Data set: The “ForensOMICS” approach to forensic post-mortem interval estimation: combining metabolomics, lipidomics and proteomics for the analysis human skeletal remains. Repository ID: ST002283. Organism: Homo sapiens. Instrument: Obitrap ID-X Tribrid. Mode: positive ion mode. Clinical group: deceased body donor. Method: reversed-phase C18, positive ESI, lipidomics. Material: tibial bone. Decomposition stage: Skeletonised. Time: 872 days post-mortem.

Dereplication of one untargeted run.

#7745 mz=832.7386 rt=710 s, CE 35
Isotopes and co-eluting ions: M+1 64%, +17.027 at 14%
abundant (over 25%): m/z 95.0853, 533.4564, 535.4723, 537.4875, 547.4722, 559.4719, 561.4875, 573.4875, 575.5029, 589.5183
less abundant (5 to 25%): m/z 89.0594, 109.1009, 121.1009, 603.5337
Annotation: Level 3: TG 49:3 | C52H94O6 | [M+NH4]+.
Fragment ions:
- 95.0853: C7H11+
- 109.1009: C8H13+
- 533.4564: C34H61O4+
- 535.4723: C34H63O4+
- 537.4875: C34H65O4+
- 547.4722: C35H63O4+
- 559.4719: C36H63O4+
- 561.4875: C36H65O4+
- 573.4875: C37H65O4+
- 575.5029: C37H67O4+
- 589.5183: C38H69O4+
- 603.5337: C39H71O4+

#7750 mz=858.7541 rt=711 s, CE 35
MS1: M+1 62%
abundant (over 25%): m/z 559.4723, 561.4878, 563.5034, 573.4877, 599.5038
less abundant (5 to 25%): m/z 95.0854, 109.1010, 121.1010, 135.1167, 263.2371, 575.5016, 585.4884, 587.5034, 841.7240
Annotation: triacylglycerol; TG 51:4; C54H96O6; [M+NH4]+.
Fragment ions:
- 95.0854: C7H11+
- 109.1010: C8H13+
- 263.2371: C18H31O+
- 559.4723: C36H63O4+
- 561.4878: C36H65O4+
- 563.5034: C36H67O4+
- 573.4877: C37H65O4+
- 575.5016: C37H67O4+
- 585.4884: C38H65O4+
- 587.5034: C38H67O4+
- 599.5038: C39H67O4+
- 841.7240: C54H97O6+ (loss of NH3)

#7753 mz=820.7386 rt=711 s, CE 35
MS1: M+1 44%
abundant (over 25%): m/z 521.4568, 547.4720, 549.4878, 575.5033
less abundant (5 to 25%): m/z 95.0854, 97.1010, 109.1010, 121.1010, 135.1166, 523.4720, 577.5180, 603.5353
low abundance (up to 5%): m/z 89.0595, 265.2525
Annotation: triacylglycerol; TG 48:2; C51H94O6; [M+NH4]+.
Fragment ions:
- 95.0854: C7H11+
- 97.1010: C7H13+
- 109.1010: C8H13+
- 265.2525: C18H33O+
- 521.4568: C33H61O4+
- 523.4720: C33H63O4+
- 547.4720: C35H63O4+
- 549.4878: C35H65O4+
- 575.5033: C37H67O4+
- 577.5180: C37H69O4+
- 603.5353: C39H71O4+

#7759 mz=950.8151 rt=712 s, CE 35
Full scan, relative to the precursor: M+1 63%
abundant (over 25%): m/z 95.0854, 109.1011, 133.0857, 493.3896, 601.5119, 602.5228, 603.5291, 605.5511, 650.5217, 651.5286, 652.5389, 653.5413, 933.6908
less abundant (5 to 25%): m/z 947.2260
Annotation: triacylglycerol; TG 58:7; C61H104O6; [M+NH4]+.
Fragment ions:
- 95.0854: C7H11+
- 109.1011: C8H13+
- 493.3896: C30H53O5+
- 605.5511: C39H73O4+
- 652.5389: C43H72O4+•

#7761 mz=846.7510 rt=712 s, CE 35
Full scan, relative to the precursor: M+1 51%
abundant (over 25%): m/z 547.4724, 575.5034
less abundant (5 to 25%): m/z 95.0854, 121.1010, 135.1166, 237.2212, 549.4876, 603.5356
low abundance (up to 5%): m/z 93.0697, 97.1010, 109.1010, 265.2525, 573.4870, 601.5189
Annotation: [M+NH4]+ of TG 50:3, C53H96O6 (rule-based lipid annotation).
Fragment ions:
- 95.0854: C7H11+
- 97.1010: C7H13+
- 109.1010: C8H13+
- 237.2212: C16H29O+
- 547.4724: C35H63O4+
- 549.4876: C35H65O4+
- 573.4870: C37H65O4+
- 575.5034: C37H67O4+
- 601.5189: C39H69O4+
- 603.5356: C39H71O4+

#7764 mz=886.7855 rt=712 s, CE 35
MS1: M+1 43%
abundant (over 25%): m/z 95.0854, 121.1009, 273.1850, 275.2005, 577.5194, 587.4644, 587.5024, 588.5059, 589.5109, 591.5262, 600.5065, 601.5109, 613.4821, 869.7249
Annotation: Lipid: TG 53:4 (C56H100O6, [M+NH4]+).
Fragment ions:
- 95.0854: C7H11+
- 273.1850: C18H25O2+
- 275.2005: C18H27O2+
- 577.5194: C37H69O4+
- 587.4644: C37H63O5+
- 587.5024: C38H67O4+

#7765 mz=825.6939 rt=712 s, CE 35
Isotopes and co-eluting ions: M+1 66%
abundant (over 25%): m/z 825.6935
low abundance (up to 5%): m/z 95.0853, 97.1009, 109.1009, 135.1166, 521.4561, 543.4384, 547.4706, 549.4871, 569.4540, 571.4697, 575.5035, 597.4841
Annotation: C51H94NaO6+; most likely C51H94O6 as [M+Na]+. No structure assigned. (p = 0.98).
Fragment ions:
- 95.0853: C7H11+
- 97.1009: C7H13+
- 109.1009: C8H13+
- 521.4561: C33H61O4+
- 549.4871: C35H65O4+
- 569.4540: C35H62NaO4+
- 575.5035: C37H67O4+
- 597.4841: C37H66NaO4+
- 825.6935: C51H94NaO6+ precursor

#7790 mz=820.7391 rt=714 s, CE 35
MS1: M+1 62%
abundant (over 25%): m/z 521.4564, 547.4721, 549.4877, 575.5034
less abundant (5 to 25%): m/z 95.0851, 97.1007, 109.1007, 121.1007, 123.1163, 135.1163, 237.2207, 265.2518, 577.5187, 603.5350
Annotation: Level 3: TG 48:2 | C51H94O6 | [M+NH4]+. Sum composition; the individual chains are not resolved.
Fragment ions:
- 95.0851: C7H11+
- 97.1007: C7H13+
- 109.1007: C8H13+
- 123.1163: C9H15+
- 237.2207: C16H29O+
- 265.2518: C18H33O+
- 521.4564: C33H61O4+
- 547.4721: C35H63O4+
- 549.4877: C35H65O4+
- 575.5034: C37H67O4+
- 577.5187: C37H69O4+
- 603.5350: C39H71O4+

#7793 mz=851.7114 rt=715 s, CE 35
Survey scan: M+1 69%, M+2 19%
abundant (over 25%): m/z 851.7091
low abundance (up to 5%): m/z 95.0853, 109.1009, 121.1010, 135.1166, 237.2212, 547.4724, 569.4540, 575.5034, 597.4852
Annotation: C53H96NaO6+; most likely C53H96O6 as [M+Na]+. No structure assigned. Class: Glycerolipids. (p = 0.93).
Fragment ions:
- 95.0853: C7H11+
- 109.1009: C8H13+
- 237.2212: C16H29O+
- 547.4724: C35H63O4+
- 575.5034: C37H67O4+
- 851.7091: C53H96NaO6+ precursor

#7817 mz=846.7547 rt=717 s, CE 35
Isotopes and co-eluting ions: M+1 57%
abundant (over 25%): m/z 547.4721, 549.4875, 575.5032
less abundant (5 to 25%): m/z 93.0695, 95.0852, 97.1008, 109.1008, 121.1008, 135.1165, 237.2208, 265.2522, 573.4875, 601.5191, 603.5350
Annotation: Lipid: TG 50:3 (C53H96O6, [M+NH4]+).
Fragment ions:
- 93.0695: C7H9+
- 95.0852: C7H11+
- 97.1008: C7H13+
- 109.1008: C8H13+
- 237.2208: C16H29O+
- 265.2522: C18H33O+
- 547.4721: C35H63O4+
- 549.4875: C35H65O4+
- 573.4875: C37H65O4+
- 575.5032: C37H67O4+
- 601.5191: C39H69O4+
- 603.5350: C39H71O4+

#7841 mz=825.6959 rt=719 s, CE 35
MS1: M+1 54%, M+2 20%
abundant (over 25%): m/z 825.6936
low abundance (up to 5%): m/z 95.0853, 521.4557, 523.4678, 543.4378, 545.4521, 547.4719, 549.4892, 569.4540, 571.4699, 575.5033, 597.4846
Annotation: C51H94NaO6+; most likely C51H94O6 as [M+Na]+. No structure assigned. Class: Glycerolipids. (p = 0.96).
Fragment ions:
- 95.0853: C7H11+
- 521.4557: C33H61O4+
- 523.4678: C31H64NaO4+
- 545.4521: C33H62NaO4+
- 547.4719: C35H63O4+
- 549.4892: C35H65O4+
- 569.4540: C35H62NaO4+
- 575.5033: C37H67O4+
- 597.4846: C37H66NaO4+
- 825.6936: C51H94NaO6+ precursor

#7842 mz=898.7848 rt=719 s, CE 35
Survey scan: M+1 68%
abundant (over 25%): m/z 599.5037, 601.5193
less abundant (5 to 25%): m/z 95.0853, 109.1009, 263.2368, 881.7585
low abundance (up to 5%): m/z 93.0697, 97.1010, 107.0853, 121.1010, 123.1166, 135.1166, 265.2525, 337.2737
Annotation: triacylglycerol; TG 54:5; C57H100O6; [M+NH4]+.
Fragment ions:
- 95.0853: C7H11+
- 109.1009: C8H13+
- 123.1166: C9H15+
- 263.2368: C18H31O+
- 599.5037: C39H67O4+
- 601.5193: C39H69O4+
- 881.7585: C57H101O6+ (loss of NH3)

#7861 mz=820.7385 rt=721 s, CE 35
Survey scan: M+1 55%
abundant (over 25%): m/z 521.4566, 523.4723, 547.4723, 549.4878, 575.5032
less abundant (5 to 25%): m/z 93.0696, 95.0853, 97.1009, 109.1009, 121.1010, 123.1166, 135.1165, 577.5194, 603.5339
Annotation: Level 3: TG 48:2 | C51H94O6 | [M+NH4]+.
Fragment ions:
- 93.0696: C7H9+
- 95.0853: C7H11+
- 97.1009: C7H13+
- 109.1009: C8H13+
- 123.1166: C9H15+
- 521.4566: C33H61O4+
- 523.4723: C33H63O4+
- 547.4723: C35H63O4+
- 549.4878: C35H65O4+
- 575.5032: C37H67O4+
- 577.5194: C37H69O4+
- 603.5339: C39H71O4+

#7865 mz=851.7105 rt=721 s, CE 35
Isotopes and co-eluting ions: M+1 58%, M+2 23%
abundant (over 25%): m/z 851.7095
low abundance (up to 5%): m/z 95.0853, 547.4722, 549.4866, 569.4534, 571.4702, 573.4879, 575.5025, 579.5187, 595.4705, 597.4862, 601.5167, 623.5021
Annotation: C53H96NaO6+; most likely C53H96O6 as [M+Na]+. No structure assigned. Class: Glycerolipids. (p = 0.94).
Fragment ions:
- 95.0853: C7H11+
- 547.4722: C35H63O4+
- 573.4879: C37H65O4+
- 595.4705: C37H64NaO4+
- 623.5021: C39H68NaO4+
- 851.7095: C53H96NaO6+ precursor

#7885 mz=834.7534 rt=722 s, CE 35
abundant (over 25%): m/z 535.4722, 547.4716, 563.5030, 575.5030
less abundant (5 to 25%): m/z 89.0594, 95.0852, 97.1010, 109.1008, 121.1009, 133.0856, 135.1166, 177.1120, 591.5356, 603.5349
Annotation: triacylglycerol; TG 49:2; C52H96O6; [M+NH4]+.
Fragment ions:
- 95.0852: C7H11+
- 97.1010: C7H13+
- 109.1008: C8H13+
- 535.4722: C34H63O4+
- 547.4716: C35H63O4+
- 563.5030: C36H67O4+
- 575.5030: C37H67O4+
- 591.5356: C38H71O4+
- 603.5349: C39H71O4+

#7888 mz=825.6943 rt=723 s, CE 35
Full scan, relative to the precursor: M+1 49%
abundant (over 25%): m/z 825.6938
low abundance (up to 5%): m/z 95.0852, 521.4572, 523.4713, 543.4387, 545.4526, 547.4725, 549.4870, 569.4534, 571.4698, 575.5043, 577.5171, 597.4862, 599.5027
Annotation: C51H94NaO6+; most likely C51H94O6 as [M+Na]+. No structure assigned. Class: Glycerolipids. (p = 0.97).
Fragment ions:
- 95.0852: C7H11+
- 521.4572: C33H61O4+
- 523.4713: C33H63O4+
- 545.4526: C33H62NaO4+
- 547.4725: C35H63O4+
- 549.4870: C35H65O4+
- 569.4534: C35H62NaO4+
- 575.5043: C37H67O4+
- 597.4862: C37H66NaO4+
- 599.5027: C39H67O4+
- 825.6938: C51H94NaO6+ precursor

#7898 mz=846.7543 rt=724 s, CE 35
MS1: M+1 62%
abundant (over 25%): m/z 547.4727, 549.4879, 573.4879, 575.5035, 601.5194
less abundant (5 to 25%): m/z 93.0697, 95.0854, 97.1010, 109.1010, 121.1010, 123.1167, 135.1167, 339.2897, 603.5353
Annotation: Lipid: TG 50:3 (C53H96O6, [M+NH4]+).
Fragment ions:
- 93.0697: C7H9+
- 95.0854: C7H11+
- 97.1010: C7H13+
- 109.1010: C8H13+
- 123.1167: C9H15+
- 339.2897: C21H39O3+
- 547.4727: C35H63O4+
- 549.4879: C35H65O4+
- 573.4879: C37H65O4+
- 575.5035: C37H67O4+
- 601.5194: C39H69O4+
- 603.5353: C39H71O4+

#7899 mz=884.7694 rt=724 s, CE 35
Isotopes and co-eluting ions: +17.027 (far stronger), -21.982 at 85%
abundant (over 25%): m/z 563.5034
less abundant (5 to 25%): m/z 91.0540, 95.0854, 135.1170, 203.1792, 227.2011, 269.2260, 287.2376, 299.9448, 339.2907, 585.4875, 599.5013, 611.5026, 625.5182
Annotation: triacylglycerol; TG 53:5; C56H98O6; [M+NH4]+. Sum composition; the individual chains are not resolved.
Fragment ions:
- 91.0540: C7H7+
- 95.0854: C7H11+
- 203.1792: C15H23+
- 227.2011: C14H27O2+
- 269.2260: C20H29+
- 287.2376: C20H31O+
- 563.5034: C36H67O4+
- 585.4875: C38H65O4+
- 599.5013: C39H67O4+
- 611.5026: C40H67O4+
- 625.5182: C41H69O4+

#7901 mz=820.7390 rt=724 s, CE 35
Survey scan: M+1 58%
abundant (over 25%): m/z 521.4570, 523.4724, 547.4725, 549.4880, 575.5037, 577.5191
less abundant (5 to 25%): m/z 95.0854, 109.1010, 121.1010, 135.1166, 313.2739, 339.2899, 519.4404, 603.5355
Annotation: Lipid: TG 48:2 (C51H94O6, [M+NH4]+).
Fragment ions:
- 95.0854: C7H11+
- 109.1010: C8H13+
- 313.2739: C19H37O3+
- 339.2899: C21H39O3+
- 519.4404: C33H59O4+
- 521.4570: C33H61O4+
- 523.4724: C33H63O4+
- 547.4725: C35H63O4+
- 549.4880: C35H65O4+
- 575.5037: C37H67O4+
- 577.5191: C37H69O4+
- 603.5355: C39H71O4+

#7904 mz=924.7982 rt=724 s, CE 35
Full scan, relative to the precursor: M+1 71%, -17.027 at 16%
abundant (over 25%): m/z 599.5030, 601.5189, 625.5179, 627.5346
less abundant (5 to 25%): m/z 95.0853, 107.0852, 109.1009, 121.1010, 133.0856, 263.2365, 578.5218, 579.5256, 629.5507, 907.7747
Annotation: triacylglycerol; TG 56:6; C59H102O6; [M+NH4]+.
Fragment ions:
- 95.0853: C7H11+
- 107.0852: C8H11+
- 109.1009: C8H13+
- 263.2365: C18H31O+
- 599.5030: C39H67O4+
- 601.5189: C39H69O4+
- 625.5179: C41H69O4+
- 627.5346: C41H71O4+
- 629.5507: C41H73O4+
- 907.7747: C59H103O6+ (loss of NH3)
